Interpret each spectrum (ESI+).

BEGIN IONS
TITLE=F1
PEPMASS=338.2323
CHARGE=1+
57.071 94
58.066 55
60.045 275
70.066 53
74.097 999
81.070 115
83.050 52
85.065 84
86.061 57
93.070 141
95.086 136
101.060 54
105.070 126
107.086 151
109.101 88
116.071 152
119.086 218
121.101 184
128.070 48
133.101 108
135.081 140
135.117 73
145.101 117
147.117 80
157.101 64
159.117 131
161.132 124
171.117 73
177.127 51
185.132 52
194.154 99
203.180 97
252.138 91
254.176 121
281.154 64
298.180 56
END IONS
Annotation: The ion is C19H32NO4+. (p = 1.00). Retention time: 3.8 min.
Peak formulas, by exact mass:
57.071 C4H9+
58.066 C3H8N+
60.045 C2H6NO+
70.066 C4H8N+
74.097 C4H12N+
81.070 C6H9+
83.050 C5H7O+
85.065 C5H9O+
86.061 C4H8NO+
93.070 C7H9+
95.086 C7H11+
101.060 C5H9O2+
105.070 C8H9+
107.086 C8H11+
109.101 C8H13+
116.071 C5H10NO2+
119.086 C9H11+
128.070 C6H10NO2+
135.081 C9H11O+
177.127 C12H17O+ (C7H15NO3 lost)
194.154 C12H20NO+ (C7H12O3 lost)
203.180 C15H23+ (C4H9NO4 lost)
254.176 C14H24NO3+ (C5H8O lost)

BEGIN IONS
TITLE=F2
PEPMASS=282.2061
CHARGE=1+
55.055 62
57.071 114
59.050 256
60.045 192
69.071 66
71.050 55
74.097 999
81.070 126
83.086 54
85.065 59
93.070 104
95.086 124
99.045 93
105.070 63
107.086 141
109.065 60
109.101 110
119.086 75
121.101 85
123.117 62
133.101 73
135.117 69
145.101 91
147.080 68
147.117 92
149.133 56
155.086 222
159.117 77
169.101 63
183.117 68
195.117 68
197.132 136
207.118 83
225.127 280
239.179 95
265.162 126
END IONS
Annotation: The ion is C16H28NO3+. (p = 0.98). Retention time: 3.8 min.
Peak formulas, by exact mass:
55.055 C4H7+
57.071 C4H9+
59.050 C3H7O+
69.071 C5H9+
71.050 C4H7O+
81.070 C6H9+
83.086 C6H11+ (C10H17NO3 lost)
85.065 C5H9O+ (C11H19NO2 lost)
93.070 C7H9+ (C9H19NO3 lost)
95.086 C7H11+ (C9H17NO3 lost)
99.045 C5H7O2+ (C11H21NO lost)
105.070 C8H9+ (C8H19NO3 lost)
107.086 C8H11+ (C8H17NO3 lost)
109.065 C7H9O+ (C9H19NO2 lost)
109.101 C8H13+ (C8H15NO3 lost)
119.086 C9H11+ (C7H17NO3 lost)
147.080 C10H11O+ (C6H17NO2 lost)
155.086 C12H11+ (C4H17NO3 lost)
169.101 C13H13+ (C3H15NO3 lost)
183.117 C14H15+ (C2H13NO3 lost)
197.132 C15H17+ (CH11NO3 lost)

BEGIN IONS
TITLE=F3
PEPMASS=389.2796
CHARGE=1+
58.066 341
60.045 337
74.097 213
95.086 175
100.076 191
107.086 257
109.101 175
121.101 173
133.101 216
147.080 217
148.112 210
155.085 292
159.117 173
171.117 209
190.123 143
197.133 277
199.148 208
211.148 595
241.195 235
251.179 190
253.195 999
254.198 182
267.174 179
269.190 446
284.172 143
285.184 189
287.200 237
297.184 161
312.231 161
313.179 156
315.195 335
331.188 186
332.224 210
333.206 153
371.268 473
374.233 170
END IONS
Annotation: The ion is C23H37N2O3+. Another ion of the same compound would help confirm this. (p = 0.94). Retention time: 3.8 min.
Peak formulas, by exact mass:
58.066 C3H8N+
60.045 C2H6NO+
74.097 C4H12N+
95.086 C7H11+
100.076 C5H10NO+
107.086 C8H11+
109.101 C8H13+
147.080 C10H11O+
148.112 C10H14N+
155.085 C12H11+
190.123 C12H16NO+ (C11H21NO2 lost)
197.133 C15H17+ (C8H20N2O3 lost)
199.148 C15H19+ (C8H18N2O3 lost)
211.148 C16H19+ (C7H18N2O3 lost)
241.195 C18H25+ (C5H12N2O3 lost)
253.195 C19H25+ (C4H12N2O3 lost)
269.190 C19H25O+ (C4H12N2O2 lost)
287.200 C19H27O2+ (C4H10N2O lost)
315.195 C20H27O3+ (C3H10N2 lost)

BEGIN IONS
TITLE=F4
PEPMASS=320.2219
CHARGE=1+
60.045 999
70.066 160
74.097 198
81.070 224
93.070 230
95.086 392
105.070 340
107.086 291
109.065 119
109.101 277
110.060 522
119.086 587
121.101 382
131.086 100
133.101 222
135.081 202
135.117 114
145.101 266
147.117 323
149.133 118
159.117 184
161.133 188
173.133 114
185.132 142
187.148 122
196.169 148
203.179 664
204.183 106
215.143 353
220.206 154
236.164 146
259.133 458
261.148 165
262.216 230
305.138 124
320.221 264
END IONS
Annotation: The ion is C19H30NO3+. (p = 1.00). Retention time: 3.9 min.
Peak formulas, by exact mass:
60.045 C2H6NO+
70.066 C4H8N+
74.097 C4H12N+
81.070 C6H9+
93.070 C7H9+
95.086 C7H11+
105.070 C8H9+
107.086 C8H11+
109.065 C7H9O+
109.101 C8H13+
110.060 C6H8NO+
119.086 C9H11+
135.081 C9H11O+ (C10H19NO2 lost)
187.148 C14H19+ (C5H11NO3 lost)
196.169 C12H22NO+ (C7H8O2 lost)
203.179 C15H23+ (C4H7NO3 lost)
215.143 C15H19O+ (C4H11NO2 lost)
220.206 C15H26N+ (C4H4O3 lost)
236.164 C14H22NO2+ (C5H8O lost)
261.148 C16H21O3+ (C3H9N lost)
262.216 C17H28NO+ (C2H2O2 lost)
320.221 C19H30NO3+ (precursor)

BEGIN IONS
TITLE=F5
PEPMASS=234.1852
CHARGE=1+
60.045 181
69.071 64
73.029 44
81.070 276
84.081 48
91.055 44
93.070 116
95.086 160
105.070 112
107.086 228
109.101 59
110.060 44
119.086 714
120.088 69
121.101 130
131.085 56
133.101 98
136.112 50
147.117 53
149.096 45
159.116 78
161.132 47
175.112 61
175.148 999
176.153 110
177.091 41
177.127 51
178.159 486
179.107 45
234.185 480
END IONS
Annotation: C15H24NO+; most likely C15H23NO as [M+H]+. No structure assigned. (p = 0.84). Retention time: 3.9 min.
Peak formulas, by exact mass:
60.045 C2H6NO+ (C13H18 lost)
69.071 C5H9+ (C10H15NO lost)
81.070 C6H9+ (C9H15NO lost)
84.081 C5H10N+ (C10H14O lost)
91.055 C7H7+ (C8H17NO lost)
93.070 C7H9+ (C8H15NO lost)
95.086 C7H11+ (C8H13NO lost)
105.070 C8H9+ (C7H15NO lost)
107.086 C8H11+ (C7H13NO lost)
109.101 C8H13+ (C7H11NO lost)
110.060 C6H8NO+ (C9H16 lost)
119.086 C9H11+ (C6H13NO lost)
136.112 C9H14N+ (C6H10O lost)
149.096 C10H13O+ (C5H11N lost)
175.112 C12H15O+ (C3H9N lost)
175.148 C13H19+ (C2H5NO lost)
177.127 C12H17O+ (C3H7N lost)
178.159 C12H20N+ (C3H4O lost)
234.185 C15H24NO+ (precursor)

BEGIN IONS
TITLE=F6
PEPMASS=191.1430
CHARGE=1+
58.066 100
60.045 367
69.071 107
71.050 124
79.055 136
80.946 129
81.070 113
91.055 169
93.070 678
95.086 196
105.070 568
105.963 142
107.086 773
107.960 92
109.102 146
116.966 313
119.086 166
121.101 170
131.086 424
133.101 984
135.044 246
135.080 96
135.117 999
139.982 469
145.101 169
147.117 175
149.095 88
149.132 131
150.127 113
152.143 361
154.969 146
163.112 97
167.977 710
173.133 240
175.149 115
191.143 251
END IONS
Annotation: The ion is C13H19O+. (p = 1.00). Retention time: 3.9 min.
Peak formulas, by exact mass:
69.071 C5H9+ (C8H10O lost)
71.050 C4H7O+ (C9H12 lost)
79.055 C6H7+ (C7H12O lost)
81.070 C6H9+ (C7H10O lost)
91.055 C7H7+ (C6H12O lost)
93.070 C7H9+ (C6H10O lost)
95.086 C7H11+ (C6H8O lost)
105.070 C8H9+ (C5H10O lost)
107.086 C8H11+ (C5H8O lost)
109.102 C8H13+ (C5H6O lost)
119.086 C9H11+ (C4H8O lost)
135.080 C9H11O+ (C4H8 lost)
149.095 C10H13O+ (C3H6 lost)
163.112 C11H15O+ (C2H4 lost)
191.143 C13H19O+ (precursor)

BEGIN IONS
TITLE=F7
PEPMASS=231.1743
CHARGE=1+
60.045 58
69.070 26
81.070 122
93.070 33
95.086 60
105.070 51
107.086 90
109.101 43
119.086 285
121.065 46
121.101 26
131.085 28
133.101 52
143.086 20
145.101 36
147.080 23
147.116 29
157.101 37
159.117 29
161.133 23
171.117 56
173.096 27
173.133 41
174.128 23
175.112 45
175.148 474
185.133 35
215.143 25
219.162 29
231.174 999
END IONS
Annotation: The ion is C16H23O+. (p = 0.99). Retention time: 3.9 min.
Peak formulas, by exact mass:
69.070 C5H9+ (C11H14O lost)
81.070 C6H9+ (C10H14O lost)
93.070 C7H9+ (C9H14O lost)
95.086 C7H11+ (C9H12O lost)
105.070 C8H9+ (C8H14O lost)
107.086 C8H11+ (C8H12O lost)
109.101 C8H13+ (C8H10O lost)
119.086 C9H11+ (C7H12O lost)
121.065 C8H9O+ (C8H14 lost)
143.086 C11H11+ (C5H12O lost)
147.080 C10H11O+ (C6H12 lost)
173.096 C12H13O+ (C4H10 lost)
175.112 C12H15O+ (C4H8 lost)
175.148 C13H19+ (C3H4O lost)
215.143 C15H19O+ (CH4 lost)
231.174 C16H23O+ (precursor)

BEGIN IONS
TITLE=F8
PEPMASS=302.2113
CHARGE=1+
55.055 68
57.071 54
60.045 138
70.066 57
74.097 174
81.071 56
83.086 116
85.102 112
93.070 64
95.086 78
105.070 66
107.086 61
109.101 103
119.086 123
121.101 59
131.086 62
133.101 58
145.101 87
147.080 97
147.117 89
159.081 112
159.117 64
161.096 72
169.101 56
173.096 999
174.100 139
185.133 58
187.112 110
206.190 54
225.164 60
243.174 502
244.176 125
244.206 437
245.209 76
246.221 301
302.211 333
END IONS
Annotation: The ion is C19H28NO2+. (p = 0.93). Retention time: 3.9 min.
Peak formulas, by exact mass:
55.055 C4H7+
57.071 C4H9+
60.045 C2H6NO+
70.066 C4H8N+
74.097 C4H12N+
81.071 C6H9+
83.086 C6H11+
85.102 C6H13+
93.070 C7H9+
95.086 C7H11+
105.070 C8H9+ (C11H19NO2 lost)
107.086 C8H11+ (C11H17NO2 lost)
109.101 C8H13+ (C11H15NO2 lost)
119.086 C9H11+ (C10H17NO2 lost)
147.080 C10H11O+ (C9H17NO lost)
159.081 C11H11O+ (C8H17NO lost)
161.096 C11H13O+ (C8H15NO lost)
169.101 C13H13+ (C6H15NO2 lost)
173.096 C12H13O+ (C7H15NO lost)
187.112 C13H15O+ (C6H13NO lost)
206.190 C14H24N+ (C5H4O2 lost)
225.164 C17H21+ (C2H7NO2 lost)
243.174 C17H23O+ (C2H5NO lost)
244.206 C17H26N+ (C2H2O2 lost)
246.221 C17H28N+ (C2O2 lost)
302.211 C19H28NO2+ (precursor)

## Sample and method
Source given for the study: environmental samples
MS platform: Q Exactive HF
Preparation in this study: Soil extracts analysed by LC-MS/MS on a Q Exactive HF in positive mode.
Method: positive mode LC-MS/MS, Q Exactive HF
Setting: forest
Material: forest soil
Dataset: Tuebingen Forest Soil Meta-Metabolome
